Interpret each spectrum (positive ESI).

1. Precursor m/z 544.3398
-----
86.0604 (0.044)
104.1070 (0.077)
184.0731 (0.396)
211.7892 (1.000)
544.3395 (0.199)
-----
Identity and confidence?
[M+H]+ of LPC 20:4, C28H50NO7P (rule-based lipid annotation). Double-bond position and branching are not determined. Retention time: 3.3 min.
Assigned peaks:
  86.0604: C4H8NO+
  104.1070: C5H14NO+
  184.0731: C5H15NO4P+
  544.3395: C28H51NO7P+ precursor

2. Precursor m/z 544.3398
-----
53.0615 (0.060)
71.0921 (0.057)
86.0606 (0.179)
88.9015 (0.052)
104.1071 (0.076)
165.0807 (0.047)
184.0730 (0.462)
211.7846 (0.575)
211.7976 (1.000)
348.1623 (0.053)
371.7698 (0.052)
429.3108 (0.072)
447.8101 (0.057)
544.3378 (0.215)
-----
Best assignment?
LPC 20:4, C28H50NO7P, [M+H]+; lysophosphatidylcholine by its class-specific fragments. Double-bond position and branching are not determined. Retention time: 3.4 min.
Assigned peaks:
  86.0606: C4H8NO+
  104.1071: C5H14NO+
  184.0730: C5H15NO4P+
  544.3378: C28H51NO7P+ precursor

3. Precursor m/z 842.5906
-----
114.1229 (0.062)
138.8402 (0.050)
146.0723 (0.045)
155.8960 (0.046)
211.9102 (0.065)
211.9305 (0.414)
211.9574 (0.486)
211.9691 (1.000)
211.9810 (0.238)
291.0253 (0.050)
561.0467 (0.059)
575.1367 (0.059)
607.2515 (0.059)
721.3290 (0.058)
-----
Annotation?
No confident match or formula. Retention time: 3.6 min.

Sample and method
Organism or sample type: Saccharomyces cerevisiae
Mass spectrometer: Q Exactive
Sample metadata: method: LC-MS PRM, Q Exactive HF, C18 reverse phase; material: yeast lipid extract spiked with target lipid standards
Project: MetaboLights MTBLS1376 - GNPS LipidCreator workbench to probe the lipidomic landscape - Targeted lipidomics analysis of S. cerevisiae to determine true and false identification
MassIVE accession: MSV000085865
